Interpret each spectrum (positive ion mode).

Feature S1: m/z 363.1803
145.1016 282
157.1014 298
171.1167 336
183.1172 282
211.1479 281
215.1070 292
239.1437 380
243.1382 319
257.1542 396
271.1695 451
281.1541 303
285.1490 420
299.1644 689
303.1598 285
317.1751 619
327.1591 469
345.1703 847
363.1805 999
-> Ion C20H27O6+, likely [M+H]+ of C20H26O6; structure open. Eluted at 7.6 min.
Annotated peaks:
145.1016 C11H13+
157.1014 C12H13+
171.1167 C13H15+ loss of C7H12O6
183.1172 C14H15+ loss of C6H12O6
211.1479 C16H19+ loss of C4H8O6
215.1070 C14H15O2+ loss of C6H12O4
239.1437 C17H19O+ loss of C3H8O5
243.1382 C16H19O2+ loss of C4H8O4
257.1542 C17H21O2+ loss of C3H6O4
271.1695 C18H23O2+ loss of C2H4O4
281.1541 C19H21O2+ loss of CH6O4
285.1490 C18H21O3+ loss of C2H6O3
299.1644 C19H23O3+ loss of CH2O2 + H2O
303.1598 C18H23O4+ loss of C2H4O2
317.1751 C19H25O4+ loss of CH2O2
327.1591 C20H23O4+ loss of 2 H2O
345.1703 C20H25O5+ loss of H2O
363.1805 C20H27O6+ precursor

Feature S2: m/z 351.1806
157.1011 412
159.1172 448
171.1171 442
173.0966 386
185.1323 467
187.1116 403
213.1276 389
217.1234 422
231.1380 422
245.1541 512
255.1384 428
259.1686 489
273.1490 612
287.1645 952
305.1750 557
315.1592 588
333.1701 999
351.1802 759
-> Ion C19H27O6+, likely [M+H]+ of C19H26O6; structure open. Eluted at 7.8 min.
Annotated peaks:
157.1011 C12H13+ loss of C7H14O6
159.1172 C12H15+ loss of C7H12O6
171.1171 C13H15+ loss of C6H12O6
173.0966 C12H13O+ loss of C7H14O5
185.1323 C14H17+ loss of C5H10O6
187.1116 C13H15O+ loss of C6H12O5
213.1276 C15H17O+ loss of C4H10O5
217.1234 C14H17O2+ loss of C5H10O4
231.1380 C15H19O2+ loss of C4H8O4
245.1541 C16H21O2+ loss of C3H6O4
255.1384 C17H19O2+ loss of C2H8O4
259.1686 C17H23O2+ loss of C2H4O4
273.1490 C17H21O3+ loss of C2H6O3
287.1645 C18H23O3+ loss of CH2O2 + H2O
305.1750 C18H25O4+ loss of CH2O2
315.1592 C19H23O4+ loss of 2 H2O
333.1701 C19H25O5+ loss of H2O
351.1802 C19H27O6+ precursor

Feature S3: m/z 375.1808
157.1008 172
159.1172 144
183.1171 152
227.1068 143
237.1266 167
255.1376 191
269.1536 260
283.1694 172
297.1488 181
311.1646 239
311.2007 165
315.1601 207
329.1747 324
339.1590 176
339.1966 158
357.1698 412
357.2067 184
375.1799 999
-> Ion formula C21H27O6+; adduct and structure open. Likely class: Prenol lipids. Eluted at 7.8 min.
Annotated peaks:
157.1008 C12H13+
159.1172 C12H15+
183.1171 C14H15+ loss of C7H12O6
227.1068 C15H15O2+ loss of C6H12O4
255.1376 C17H19O2+ loss of C4H8O4
269.1536 C18H21O2+ loss of C3H6O4
283.1694 C19H23O2+ loss of C2H4O4
297.1488 C19H21O3+ loss of C2H6O3
311.1646 C20H23O3+ loss of CH2O2 + H2O
315.1601 C19H23O4+ loss of C2H4O2
329.1747 C20H25O4+ loss of CH2O2
339.1590 C21H23O4+ loss of 2 H2O
357.1698 C21H25O5+ loss of H2O
375.1799 C21H27O6+ precursor

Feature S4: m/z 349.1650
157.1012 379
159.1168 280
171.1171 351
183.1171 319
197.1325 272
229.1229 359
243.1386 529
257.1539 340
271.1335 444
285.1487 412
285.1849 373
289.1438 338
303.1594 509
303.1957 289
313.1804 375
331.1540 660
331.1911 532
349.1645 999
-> Ion formula C19H25O6+; adduct and structure open. Eluted at 7.7 min.
Annotated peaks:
157.1012 C12H13+ loss of C7H12O6
159.1168 C12H15+ loss of C7H10O6
171.1171 C13H15+ loss of C6H10O6
183.1171 C14H15+ loss of C5H10O6
197.1325 C15H17+ loss of C4H8O6
229.1229 C15H17O2+ loss of C4H8O4
243.1386 C16H19O2+ loss of C3H6O4
257.1539 C17H21O2+ loss of C2H4O4
271.1335 C17H19O3+ loss of C2H6O3
285.1487 C18H21O3+ loss of CH2O2 + H2O
289.1438 C17H21O4+ loss of C2H4O2
303.1594 C18H23O4+ loss of CH2O2
331.1540 C19H23O5+ loss of H2O
349.1645 C19H25O6+ precursor

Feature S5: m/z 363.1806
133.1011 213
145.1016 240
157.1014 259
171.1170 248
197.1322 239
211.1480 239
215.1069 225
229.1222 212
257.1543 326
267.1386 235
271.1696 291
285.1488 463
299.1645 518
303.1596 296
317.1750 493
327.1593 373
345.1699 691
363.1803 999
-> Ion C20H27O6+, likely [M+H]+ of C20H26O6; structure open. Eluted at 7.8 min.
Annotated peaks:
133.1011 C10H13+
145.1016 C11H13+
157.1014 C12H13+
171.1170 C13H15+ loss of C7H12O6
197.1322 C15H17+ loss of C5H10O6
211.1480 C16H19+ loss of C4H8O6
215.1069 C14H15O2+ loss of C6H12O4
229.1222 C15H17O2+ loss of C5H10O4
257.1543 C17H21O2+ loss of C3H6O4
267.1386 C18H19O2+ loss of C2H8O4
271.1696 C18H23O2+ loss of C2H4O4
285.1488 C18H21O3+ loss of C2H6O3
299.1645 C19H23O3+ loss of CH2O2 + H2O
303.1596 C18H23O4+ loss of C2H4O2
317.1750 C19H25O4+ loss of CH2O2
327.1593 C20H23O4+ loss of 2 H2O
345.1699 C20H25O5+ loss of H2O
363.1803 C20H27O6+ precursor

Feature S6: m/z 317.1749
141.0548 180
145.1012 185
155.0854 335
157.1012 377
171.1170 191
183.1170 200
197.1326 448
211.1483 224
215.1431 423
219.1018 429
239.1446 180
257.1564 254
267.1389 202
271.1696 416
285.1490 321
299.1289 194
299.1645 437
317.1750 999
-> Ion formula C19H25O4+; adduct and structure open. Eluted at 7.8 min.
Annotated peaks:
141.0548 C7H9O3+ loss of C12H16O
145.1012 C11H13+ loss of C8H12O4
155.0854 C12H11+ loss of C7H14O4
157.1012 C12H13+ loss of C7H12O4
171.1170 C13H15+ loss of C6H10O4
183.1170 C14H15+ loss of C5H10O4
197.1326 C15H17+ loss of C4H8O4
211.1483 C16H19+ loss of C3H6O4
215.1431 C15H19O+ loss of C4H6O3
219.1018 C13H15O3+ loss of C6H10O
267.1389 C18H19O2+ loss of CH6O2
271.1696 C18H23O2+ loss of CH2O2
285.1490 C18H21O3+ loss of CH4O
299.1645 C19H23O3+ loss of H2O
317.1750 C19H25O4+ precursor

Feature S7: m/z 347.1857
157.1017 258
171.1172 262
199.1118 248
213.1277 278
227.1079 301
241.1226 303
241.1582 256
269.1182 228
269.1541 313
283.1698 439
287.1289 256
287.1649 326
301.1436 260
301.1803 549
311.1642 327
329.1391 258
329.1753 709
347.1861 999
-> Ion formula C20H27O5+; adduct and structure open. Eluted at 7.9 min.
Annotated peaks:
157.1017 C12H13+ loss of C8H14O5
171.1172 C13H15+ loss of C7H12O5
199.1118 C14H15O+ loss of C6H12O4
213.1277 C15H17O+ loss of C5H10O4
241.1226 C16H17O2+ loss of C4H10O3
241.1582 C17H21O+ loss of C3H6O4
269.1182 C17H17O3+ loss of C3H10O2
269.1541 C18H21O2+ loss of C2H6O3
283.1698 C19H23O2+ loss of CH2O2 + H2O
287.1289 C17H19O4+ loss of C3H8O
287.1649 C18H23O3+ loss of C2H4O2
301.1436 C18H21O4+ loss of C2H6O
301.1803 C19H25O3+ loss of CH2O2
311.1642 C20H23O3+ loss of 2 H2O
329.1753 C20H25O4+ loss of H2O
347.1861 C20H27O5+ precursor

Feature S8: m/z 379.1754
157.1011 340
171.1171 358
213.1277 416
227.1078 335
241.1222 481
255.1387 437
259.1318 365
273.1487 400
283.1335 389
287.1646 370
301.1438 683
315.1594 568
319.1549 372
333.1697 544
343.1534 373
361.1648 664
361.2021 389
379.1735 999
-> Ion C20H27O7+, likely [M+H]+ of C20H26O7; structure open. Eluted at 7.6 min.
Annotated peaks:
157.1011 C12H13+
171.1171 C13H15+
213.1277 C15H17O+ loss of C5H10O6
227.1078 C15H15O2+ loss of C5H12O5
241.1222 C16H17O2+ loss of C4H10O5
255.1387 C17H19O2+ loss of C3H8O5
273.1487 C17H21O3+ loss of C3H6O4
283.1335 C18H19O3+ loss of C2H8O4
287.1646 C18H23O3+ loss of C2H4O4
301.1438 C18H21O4+ loss of C2H6O3
315.1594 C19H23O4+ loss of CH2O2 + H2O
319.1549 C18H23O5+ loss of C2H4O2
333.1697 C19H25O5+ loss of CH2O2
343.1534 C20H23O5+ loss of 2 H2O
361.1648 C20H25O6+ loss of H2O
379.1735 C20H27O7+ precursor

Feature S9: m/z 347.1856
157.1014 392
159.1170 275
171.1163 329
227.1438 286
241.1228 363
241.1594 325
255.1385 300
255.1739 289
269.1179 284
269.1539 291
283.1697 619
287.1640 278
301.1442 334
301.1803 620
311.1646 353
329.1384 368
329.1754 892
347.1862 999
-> Ion formula C20H27O5+; adduct and structure open. Eluted at 7.7 min.
Annotated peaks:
157.1014 C12H13+ loss of C8H14O5
159.1170 C12H15+ loss of C8H12O5
171.1163 C13H15+ loss of C7H12O5
227.1438 C16H19O+ loss of C4H8O4
241.1228 C16H17O2+ loss of C4H10O3
241.1594 C17H21O+ loss of C3H6O4
255.1385 C17H19O2+ loss of C3H8O3
255.1739 C18H23O+ loss of C2H4O4
269.1179 C17H17O3+ loss of C3H10O2
269.1539 C18H21O2+ loss of C2H6O3
283.1697 C19H23O2+ loss of CH2O2 + H2O
287.1640 C18H23O3+ loss of C2H4O2
301.1442 C18H21O4+ loss of C2H6O
301.1803 C19H25O3+ loss of CH2O2
311.1646 C20H23O3+ loss of 2 H2O
329.1754 C20H25O4+ loss of H2O
347.1862 C20H27O5+ precursor

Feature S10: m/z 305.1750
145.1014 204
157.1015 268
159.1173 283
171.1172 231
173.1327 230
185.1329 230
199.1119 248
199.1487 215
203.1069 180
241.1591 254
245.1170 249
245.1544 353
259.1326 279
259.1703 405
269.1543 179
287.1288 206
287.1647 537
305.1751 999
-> Ion formula C18H25O4+; adduct and structure open. Eluted at 7.8 min.
Annotated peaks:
145.1014 C11H13+ loss of C7H12O4
157.1015 C12H13+ loss of C6H12O4
159.1173 C12H15+ loss of C6H10O4
171.1172 C13H15+ loss of C5H10O4
173.1327 C13H17+ loss of C5H8O4
185.1329 C14H17+ loss of C4H8O4
199.1119 C14H15O+ loss of C4H10O3
199.1487 C15H19+ loss of C3H6O4
203.1069 C13H15O2+ loss of C5H10O2
241.1591 C17H21O+ loss of CH2O2 + H2O
245.1170 C15H17O3+ loss of C3H8O
245.1544 C16H21O2+ loss of C2H4O2
259.1326 C16H19O3+ loss of C2H6O
259.1703 C17H23O2+ loss of CH2O2
269.1543 C18H21O2+ loss of 2 H2O
287.1647 C18H23O3+ loss of H2O
305.1751 C18H25O4+ precursor

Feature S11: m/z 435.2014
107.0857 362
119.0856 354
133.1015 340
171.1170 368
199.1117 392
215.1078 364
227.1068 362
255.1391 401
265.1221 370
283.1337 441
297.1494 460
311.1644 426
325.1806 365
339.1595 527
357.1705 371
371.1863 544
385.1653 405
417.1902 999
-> Ion C23H31O8+, likely [M+H]+ of C23H30O8; structure open. Eluted at 7.8 min.
Annotated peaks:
107.0857 C8H11+
119.0856 C9H11+
133.1015 C10H13+
171.1170 C13H15+
199.1117 C14H15O+
215.1078 C14H15O2+
227.1068 C15H15O2+
255.1391 C17H19O2+ loss of C6H12O6
283.1337 C18H19O3+ loss of C5H12O5
297.1494 C19H21O3+ loss of C4H10O5
311.1644 C20H23O3+ loss of C3H8O5
325.1806 C21H25O3+ loss of C2H6O5
339.1595 C21H23O4+ loss of C2H8O4
357.1705 C21H25O5+ loss of C2H6O3
371.1863 C22H27O5+ loss of CH2O2 + H2O
385.1653 C22H25O6+ loss of CH6O2
417.1902 C23H29O7+ loss of H2O

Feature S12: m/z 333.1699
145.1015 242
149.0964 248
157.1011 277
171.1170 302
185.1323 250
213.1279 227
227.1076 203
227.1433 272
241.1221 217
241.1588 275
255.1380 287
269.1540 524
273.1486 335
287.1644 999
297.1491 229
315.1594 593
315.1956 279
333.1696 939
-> Ion formula C19H25O5+; adduct and structure open. Eluted at 7.9 min.
Annotated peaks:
145.1015 C11H13+ loss of C8H12O5
149.0964 C10H13O+ loss of C9H12O4
157.1011 C12H13+ loss of C7H12O5
171.1170 C13H15+ loss of C6H10O5
185.1323 C14H17+ loss of C5H8O5
213.1279 C15H17O+ loss of C4H8O4
227.1076 C15H15O2+ loss of C4H10O3
227.1433 C16H19O+ loss of C3H6O4
241.1221 C16H17O2+ loss of C3H8O3
241.1588 C17H21O+ loss of C2H4O4
255.1380 C17H19O2+ loss of C2H6O3
269.1540 C18H21O2+ loss of CH2O2 + H2O
273.1486 C17H21O3+ loss of C2H4O2
287.1644 C18H23O3+ loss of CH2O2
297.1491 C19H21O3+ loss of 2 H2O
315.1594 C19H23O4+ loss of H2O
333.1696 C19H25O5+ precursor

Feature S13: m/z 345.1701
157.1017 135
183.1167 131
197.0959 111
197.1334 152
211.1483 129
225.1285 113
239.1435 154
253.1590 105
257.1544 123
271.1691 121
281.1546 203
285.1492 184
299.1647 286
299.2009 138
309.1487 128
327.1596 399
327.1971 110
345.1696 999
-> Ion formula C20H25O5+; adduct and structure open. Eluted at 7.8 min.
Annotated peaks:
157.1017 C12H13+ loss of C8H12O5
183.1167 C14H15+ loss of C6H10O5
197.0959 C14H13O+ loss of C6H12O4
197.1334 C15H17+ loss of C5H8O5
211.1483 C16H19+ loss of C4H6O5
225.1285 C16H17O+ loss of C4H8O4
239.1435 C17H19O+ loss of C3H6O4
253.1590 C18H21O+ loss of C2H4O4
257.1544 C17H21O2+ loss of C3H4O3
271.1691 C18H23O2+ loss of C2H2O3
281.1546 C19H21O2+ loss of CH2O2 + H2O
285.1492 C18H21O3+ loss of C2H4O2
299.1647 C19H23O3+ loss of CH2O2
309.1487 C20H21O3+ loss of 2 H2O
327.1596 C20H23O4+ loss of H2O
345.1696 C20H25O5+ precursor

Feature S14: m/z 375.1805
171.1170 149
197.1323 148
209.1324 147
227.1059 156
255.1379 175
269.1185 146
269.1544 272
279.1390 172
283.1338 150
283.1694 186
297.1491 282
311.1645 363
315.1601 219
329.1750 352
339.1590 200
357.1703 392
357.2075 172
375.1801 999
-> Ion formula C21H27O6+; adduct and structure open. Eluted at 7.6 min.
Annotated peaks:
171.1170 C13H15+
197.1323 C15H17+ loss of C6H10O6
209.1324 C16H17+ loss of C5H10O6
227.1059 C15H15O2+ loss of C6H12O4
255.1379 C17H19O2+ loss of C4H8O4
269.1544 C18H21O2+ loss of C3H6O4
279.1390 C19H19O2+ loss of C2H8O4
283.1338 C18H19O3+ loss of C3H8O3
283.1694 C19H23O2+ loss of C2H4O4
297.1491 C19H21O3+ loss of C2H6O3
311.1645 C20H23O3+ loss of CH2O2 + H2O
315.1601 C19H23O4+ loss of C2H4O2
329.1750 C20H25O4+ loss of CH2O2
339.1590 C21H23O4+ loss of 2 H2O
357.1703 C21H25O5+ loss of H2O
375.1801 C21H27O6+ precursor

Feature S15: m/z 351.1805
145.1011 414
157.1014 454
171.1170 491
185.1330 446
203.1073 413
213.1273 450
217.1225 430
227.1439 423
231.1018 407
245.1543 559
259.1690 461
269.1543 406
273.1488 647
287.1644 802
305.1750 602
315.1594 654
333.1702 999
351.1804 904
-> Ion C19H27O6+, likely [M+H]+ of C19H26O6; structure open. Eluted at 7.7 min.
Annotated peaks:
145.1011 C11H13+
157.1014 C12H13+ loss of C7H14O6
171.1170 C13H15+ loss of C6H12O6
185.1330 C14H17+ loss of C5H10O6
203.1073 C13H15O2+ loss of C6H12O4
213.1273 C15H17O+ loss of C4H10O5
217.1225 C14H17O2+ loss of C5H10O4
227.1439 C16H19O+ loss of C3H8O5
231.1018 C14H15O3+ loss of C5H12O3
245.1543 C16H21O2+ loss of C3H6O4
259.1690 C17H23O2+ loss of C2H4O4
269.1543 C18H21O2+ loss of CH6O4
273.1488 C17H21O3+ loss of C2H6O3
287.1644 C18H23O3+ loss of CH2O2 + H2O
305.1750 C18H25O4+ loss of CH2O2
315.1594 C19H23O4+ loss of 2 H2O
333.1702 C19H25O5+ loss of H2O
351.1804 C19H27O6+ precursor

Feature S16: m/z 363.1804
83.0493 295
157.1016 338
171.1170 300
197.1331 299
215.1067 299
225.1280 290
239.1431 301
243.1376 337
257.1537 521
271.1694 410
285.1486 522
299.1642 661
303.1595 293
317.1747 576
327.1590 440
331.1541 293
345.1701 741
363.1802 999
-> Ion C20H27O6+, likely [M+H]+ of C20H26O6; structure open. Eluted at 7.9 min.
Annotated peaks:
83.0493 C5H7O+
157.1016 C12H13+
171.1170 C13H15+ loss of C7H12O6
197.1331 C15H17+ loss of C5H10O6
215.1067 C14H15O2+ loss of C6H12O4
225.1280 C16H17O+ loss of C4H10O5
239.1431 C17H19O+ loss of C3H8O5
243.1376 C16H19O2+ loss of C4H8O4
257.1537 C17H21O2+ loss of C3H6O4
271.1694 C18H23O2+ loss of C2H4O4
285.1486 C18H21O3+ loss of C2H6O3
299.1642 C19H23O3+ loss of CH2O2 + H2O
303.1595 C18H23O4+ loss of C2H4O2
317.1747 C19H25O4+ loss of CH2O2
327.1590 C20H23O4+ loss of 2 H2O
331.1541 C19H23O5+ loss of CH4O
345.1701 C20H25O5+ loss of H2O
363.1802 C20H27O6+ precursor

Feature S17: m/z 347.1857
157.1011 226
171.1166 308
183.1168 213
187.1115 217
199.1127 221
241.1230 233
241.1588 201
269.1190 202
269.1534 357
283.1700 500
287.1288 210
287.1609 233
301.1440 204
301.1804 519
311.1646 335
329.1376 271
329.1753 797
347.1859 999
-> Ion formula C20H27O5+; adduct and structure open. Eluted at 7.8 min.
Annotated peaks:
157.1011 C12H13+ loss of C8H14O5
171.1166 C13H15+ loss of C7H12O5
183.1168 C14H15+ loss of C6H12O5
187.1115 C13H15O+ loss of C7H12O4
199.1127 C14H15O+ loss of C6H12O4
241.1230 C16H17O2+ loss of C4H10O3
241.1588 C17H21O+ loss of C3H6O4
269.1534 C18H21O2+ loss of C2H6O3
283.1700 C19H23O2+ loss of CH2O2 + H2O
287.1288 C17H19O4+ loss of C3H8O
301.1440 C18H21O4+ loss of C2H6O
301.1804 C19H25O3+ loss of CH2O2
311.1646 C20H23O3+ loss of 2 H2O
329.1753 C20H25O4+ loss of H2O
347.1859 C20H27O5+ precursor

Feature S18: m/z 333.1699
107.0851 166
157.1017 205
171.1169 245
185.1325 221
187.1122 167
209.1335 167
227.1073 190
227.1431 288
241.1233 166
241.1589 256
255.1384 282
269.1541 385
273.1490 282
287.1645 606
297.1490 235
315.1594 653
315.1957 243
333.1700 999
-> Ion formula C19H25O5+; adduct and structure open. Eluted at 7.7 min.
Annotated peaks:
107.0851 C8H11+
157.1017 C12H13+ loss of C7H12O5
171.1169 C13H15+ loss of C6H10O5
185.1325 C14H17+ loss of C5H8O5
187.1122 C13H15O+ loss of C6H10O4
209.1335 C16H17+ loss of C3H8O5
227.1073 C15H15O2+ loss of C4H10O3
227.1431 C16H19O+ loss of C3H6O4
241.1233 C16H17O2+ loss of C3H8O3
241.1589 C17H21O+ loss of C2H4O4
255.1384 C17H19O2+ loss of C2H6O3
269.1541 C18H21O2+ loss of CH2O2 + H2O
273.1490 C17H21O3+ loss of C2H4O2
287.1645 C18H23O3+ loss of CH2O2
297.1490 C19H21O3+ loss of 2 H2O
315.1594 C19H23O4+ loss of H2O
333.1700 C19H25O5+ precursor

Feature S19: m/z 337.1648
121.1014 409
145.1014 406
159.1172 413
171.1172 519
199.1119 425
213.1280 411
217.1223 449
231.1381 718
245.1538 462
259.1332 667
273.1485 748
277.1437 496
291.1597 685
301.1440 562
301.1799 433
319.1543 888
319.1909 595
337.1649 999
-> Ion C18H25O6+, likely [M+H]+ of C18H24O6; structure open. Eluted at 7.6 min.
Annotated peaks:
121.1014 C9H13+
145.1014 C11H13+ loss of C7H12O6
159.1172 C12H15+ loss of C6H10O6
171.1172 C13H15+ loss of C5H10O6
199.1119 C14H15O+ loss of C4H10O5
213.1280 C15H17O+ loss of C3H8O5
217.1223 C14H17O2+ loss of C4H8O4
231.1381 C15H19O2+ loss of C3H6O4
245.1538 C16H21O2+ loss of C2H4O4
259.1332 C16H19O3+ loss of C2H6O3
273.1485 C17H21O3+ loss of CH2O2 + H2O
277.1437 C16H21O4+ loss of C2H4O2
291.1597 C17H23O4+ loss of CH2O2
301.1440 C18H21O4+ loss of 2 H2O
319.1543 C18H23O5+ loss of H2O
337.1649 C18H25O6+ precursor

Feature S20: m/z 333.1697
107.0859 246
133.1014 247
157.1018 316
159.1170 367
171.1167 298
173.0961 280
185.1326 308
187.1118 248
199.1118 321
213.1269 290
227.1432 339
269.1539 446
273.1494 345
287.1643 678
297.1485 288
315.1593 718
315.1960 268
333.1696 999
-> Ion formula C19H25O5+; adduct and structure open. Eluted at 7.6 min.
Annotated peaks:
107.0859 C8H11+
133.1014 C10H13+
157.1018 C12H13+ loss of C7H12O5
159.1170 C12H15+ loss of C7H10O5
171.1167 C13H15+ loss of C6H10O5
173.0961 C12H13O+ loss of C7H12O4
185.1326 C14H17+ loss of C5H8O5
187.1118 C13H15O+ loss of C6H10O4
199.1118 C14H15O+ loss of C5H10O4
213.1269 C15H17O+ loss of C4H8O4
227.1432 C16H19O+ loss of C3H6O4
269.1539 C18H21O2+ loss of CH2O2 + H2O
273.1494 C17H21O3+ loss of C2H4O2
287.1643 C18H23O3+ loss of CH2O2
297.1485 C19H21O3+ loss of 2 H2O
315.1593 C19H23O4+ loss of H2O
333.1696 C19H25O5+ precursor

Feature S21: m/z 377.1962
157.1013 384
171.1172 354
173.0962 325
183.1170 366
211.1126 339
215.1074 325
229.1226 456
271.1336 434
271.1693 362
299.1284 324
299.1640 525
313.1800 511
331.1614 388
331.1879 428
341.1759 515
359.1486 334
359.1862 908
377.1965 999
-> Ion C21H29O6+, likely [M+H]+ of C21H28O6; structure open. Eluted at 7.8 min.
Annotated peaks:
157.1013 C12H13+
171.1172 C13H15+
173.0962 C12H13O+
183.1170 C14H15+ loss of C7H14O6
211.1126 C15H15O+ loss of C6H14O5
215.1074 C14H15O2+ loss of C7H14O4
229.1226 C15H17O2+ loss of C6H12O4
271.1336 C17H19O3+ loss of C4H10O3
271.1693 C18H23O2+ loss of C3H6O4
299.1284 C18H19O4+ loss of C3H10O2
299.1640 C19H23O3+ loss of C2H6O3
313.1800 C20H25O3+ loss of CH2O2 + H2O
341.1759 C21H25O4+ loss of 2 H2O
359.1862 C21H27O5+ loss of H2O
377.1965 C21H29O6+ precursor

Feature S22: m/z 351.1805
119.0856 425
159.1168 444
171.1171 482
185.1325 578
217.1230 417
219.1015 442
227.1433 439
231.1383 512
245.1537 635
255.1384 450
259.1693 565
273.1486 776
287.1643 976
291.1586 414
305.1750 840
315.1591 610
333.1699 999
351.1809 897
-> Ion C19H27O6+, likely [M+H]+ of C19H26O6; structure open. Eluted at 7.6 min.
Annotated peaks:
119.0856 C9H11+
159.1168 C12H15+ loss of C7H12O6
171.1171 C13H15+ loss of C6H12O6
185.1325 C14H17+ loss of C5H10O6
217.1230 C14H17O2+ loss of C5H10O4
219.1015 C13H15O3+ loss of C6H12O3
227.1433 C16H19O+ loss of C3H8O5
231.1383 C15H19O2+ loss of C4H8O4
245.1537 C16H21O2+ loss of C3H6O4
255.1384 C17H19O2+ loss of C2H8O4
259.1693 C17H23O2+ loss of C2H4O4
273.1486 C17H21O3+ loss of C2H6O3
287.1643 C18H23O3+ loss of CH2O2 + H2O
291.1586 C17H23O4+ loss of C2H4O2
305.1750 C18H25O4+ loss of CH2O2
315.1591 C19H23O4+ loss of 2 H2O
333.1699 C19H25O5+ loss of H2O
351.1809 C19H27O6+ precursor

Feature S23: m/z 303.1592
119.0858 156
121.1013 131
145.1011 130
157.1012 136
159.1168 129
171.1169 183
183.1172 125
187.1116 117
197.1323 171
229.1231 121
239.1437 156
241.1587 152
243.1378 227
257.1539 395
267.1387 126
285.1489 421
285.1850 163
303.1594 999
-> Ion formula C18H23O4+; adduct and structure open. Eluted at 7.9 min.
Annotated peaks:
119.0858 C9H11+ loss of C9H12O4
121.1013 C9H13+ loss of C9H10O4
145.1011 C11H13+ loss of C7H10O4
157.1012 C12H13+ loss of C6H10O4
159.1168 C12H15+ loss of C6H8O4
171.1169 C13H15+ loss of C5H8O4
183.1172 C14H15+ loss of C4H8O4
187.1116 C13H15O+ loss of C5H8O3
197.1323 C15H17+ loss of C3H6O4
229.1231 C15H17O2+ loss of C3H6O2
239.1437 C17H19O+ loss of CH2O2 + H2O
241.1587 C17H21O+ loss of CH2O3
243.1378 C16H19O2+ loss of C2H4O2
257.1539 C17H21O2+ loss of CH2O2
267.1387 C18H19O2+ loss of 2 H2O
285.1489 C18H21O3+ loss of H2O
303.1594 C18H23O4+ precursor

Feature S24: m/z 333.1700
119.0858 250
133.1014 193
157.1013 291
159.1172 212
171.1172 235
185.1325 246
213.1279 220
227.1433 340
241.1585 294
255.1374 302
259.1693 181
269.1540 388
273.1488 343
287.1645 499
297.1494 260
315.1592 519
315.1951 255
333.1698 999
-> Ion formula C19H25O5+; adduct and structure open. Eluted at 7.8 min.
Annotated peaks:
119.0858 C9H11+
133.1014 C10H13+
157.1013 C12H13+ loss of C7H12O5
159.1172 C12H15+ loss of C7H10O5
171.1172 C13H15+ loss of C6H10O5
185.1325 C14H17+ loss of C5H8O5
213.1279 C15H17O+ loss of C4H8O4
227.1433 C16H19O+ loss of C3H6O4
241.1585 C17H21O+ loss of C2H4O4
255.1374 C17H19O2+ loss of C2H6O3
259.1693 C17H23O2+ loss of C2H2O3
269.1540 C18H21O2+ loss of CH2O2 + H2O
273.1488 C17H21O3+ loss of C2H4O2
287.1645 C18H23O3+ loss of CH2O2
297.1494 C19H21O3+ loss of 2 H2O
315.1592 C19H23O4+ loss of H2O
333.1698 C19H25O5+ precursor

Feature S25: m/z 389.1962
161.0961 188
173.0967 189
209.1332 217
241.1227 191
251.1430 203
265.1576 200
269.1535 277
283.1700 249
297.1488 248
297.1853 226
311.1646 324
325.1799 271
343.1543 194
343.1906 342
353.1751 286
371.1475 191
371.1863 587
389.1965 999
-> Ion formula C22H29O6+; adduct and structure open. Eluted at 7.7 min.
Annotated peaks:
161.0961 C11H13O+
173.0967 C12H13O+
209.1332 C16H17+ loss of C6H12O6
241.1227 C16H17O2+ loss of C6H12O4
251.1430 C18H19O+ loss of C4H10O5
269.1535 C18H21O2+ loss of C4H8O4
283.1700 C19H23O2+ loss of C3H6O4
297.1488 C19H21O3+ loss of C3H8O3
297.1853 C20H25O2+ loss of C2H4O4
311.1646 C20H23O3+ loss of C2H6O3
325.1799 C21H25O3+ loss of CH2O2 + H2O
343.1543 C20H23O5+ loss of C2H6O
343.1906 C21H27O4+ loss of CH2O2
353.1751 C22H25O4+ loss of 2 H2O
371.1863 C22H27O5+ loss of H2O
389.1965 C22H29O6+ precursor

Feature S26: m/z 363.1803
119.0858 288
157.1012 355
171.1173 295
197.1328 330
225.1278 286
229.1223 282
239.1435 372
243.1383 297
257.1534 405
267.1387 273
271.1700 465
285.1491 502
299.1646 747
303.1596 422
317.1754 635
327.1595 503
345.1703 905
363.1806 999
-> Ion C20H27O6+, likely [M+H]+ of C20H26O6; structure open. Eluted at 7.7 min.
Annotated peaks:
119.0858 C9H11+
157.1012 C12H13+
171.1173 C13H15+ loss of C7H12O6
197.1328 C15H17+ loss of C5H10O6
225.1278 C16H17O+ loss of C4H10O5
229.1223 C15H17O2+ loss of C5H10O4
239.1435 C17H19O+ loss of C3H8O5
243.1383 C16H19O2+ loss of C4H8O4
257.1534 C17H21O2+ loss of C3H6O4
267.1387 C18H19O2+ loss of C2H8O4
271.1700 C18H23O2+ loss of C2H4O4
285.1491 C18H21O3+ loss of C2H6O3
299.1646 C19H23O3+ loss of CH2O2 + H2O
303.1596 C18H23O4+ loss of C2H4O2
317.1754 C19H25O4+ loss of CH2O2
327.1595 C20H23O4+ loss of 2 H2O
345.1703 C20H25O5+ loss of H2O
363.1806 C20H27O6+ precursor

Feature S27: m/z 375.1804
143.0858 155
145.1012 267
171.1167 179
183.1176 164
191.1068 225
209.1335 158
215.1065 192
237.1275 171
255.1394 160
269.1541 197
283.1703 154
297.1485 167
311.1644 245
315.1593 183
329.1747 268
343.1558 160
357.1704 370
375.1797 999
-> Ion formula C21H27O6+; adduct and structure open. Eluted at 7.7 min.
Annotated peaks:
143.0858 C11H11+
145.1012 C11H13+
171.1167 C13H15+
183.1176 C14H15+ loss of C7H12O6
191.1068 C12H15O2+ loss of C9H12O4
209.1335 C16H17+ loss of C5H10O6
215.1065 C14H15O2+ loss of C7H12O4
237.1275 C17H17O+ loss of C4H10O5
269.1541 C18H21O2+ loss of C3H6O4
283.1703 C19H23O2+ loss of C2H4O4
297.1485 C19H21O3+ loss of C2H6O3
311.1644 C20H23O3+ loss of CH2O2 + H2O
315.1593 C19H23O4+ loss of C2H4O2
329.1747 C20H25O4+ loss of CH2O2
357.1704 C21H25O5+ loss of H2O
375.1797 C21H27O6+ precursor

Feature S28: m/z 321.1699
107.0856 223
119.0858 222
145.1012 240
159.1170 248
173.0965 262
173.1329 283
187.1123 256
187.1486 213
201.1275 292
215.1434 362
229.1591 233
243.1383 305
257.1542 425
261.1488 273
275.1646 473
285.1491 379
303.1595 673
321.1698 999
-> Ion formula C18H25O5+; adduct and structure open. Eluted at 7.7 min.
Annotated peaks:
107.0856 C8H11+
119.0858 C9H11+
145.1012 C11H13+ loss of C7H12O5
159.1170 C12H15+ loss of C6H10O5
173.0965 C12H13O+ loss of C6H12O4
173.1329 C13H17+ loss of C5H8O5
187.1123 C13H15O+ loss of C5H10O4
187.1486 C14H19+ loss of C4H6O5
201.1275 C14H17O+ loss of C4H8O4
215.1434 C15H19O+ loss of C3H6O4
229.1591 C16H21O+ loss of C2H4O4
243.1383 C16H19O2+ loss of C2H6O3
257.1542 C17H21O2+ loss of CH2O2 + H2O
261.1488 C16H21O3+ loss of C2H4O2
275.1646 C17H23O3+ loss of CH2O2
285.1491 C18H21O3+ loss of 2 H2O
303.1595 C18H23O4+ loss of H2O
321.1698 C18H25O5+ precursor

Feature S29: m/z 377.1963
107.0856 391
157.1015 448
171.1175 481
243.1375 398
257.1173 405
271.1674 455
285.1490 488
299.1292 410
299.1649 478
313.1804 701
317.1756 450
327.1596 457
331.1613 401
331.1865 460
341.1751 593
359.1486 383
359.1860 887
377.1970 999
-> Ion C21H29O6+, likely [M+H]+ of C21H28O6; structure open. Eluted at 7.7 min.
Annotated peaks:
107.0856 C8H11+
157.1015 C12H13+
171.1175 C13H15+
243.1375 C16H19O2+ loss of C5H10O4
257.1173 C16H17O3+ loss of C5H12O3
285.1490 C18H21O3+ loss of C3H8O3
299.1649 C19H23O3+ loss of C2H6O3
313.1804 C20H25O3+ loss of CH2O2 + H2O
317.1756 C19H25O4+ loss of C2H4O2
327.1596 C20H23O4+ loss of CH6O2
341.1751 C21H25O4+ loss of 2 H2O
359.1860 C21H27O5+ loss of H2O
377.1970 C21H29O6+ precursor

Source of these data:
Source given for the study: environmental samples
Mass spectrometer: Q Exactive
Study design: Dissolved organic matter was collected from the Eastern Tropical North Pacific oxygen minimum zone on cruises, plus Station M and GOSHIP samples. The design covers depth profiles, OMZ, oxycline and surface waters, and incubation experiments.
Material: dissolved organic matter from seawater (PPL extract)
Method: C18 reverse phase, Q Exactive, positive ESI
Extract: solid phase extraction (PPL), methanol
Project: Lab ETNP 2017 and 2018
Keywords: DOM, marine metabolomes
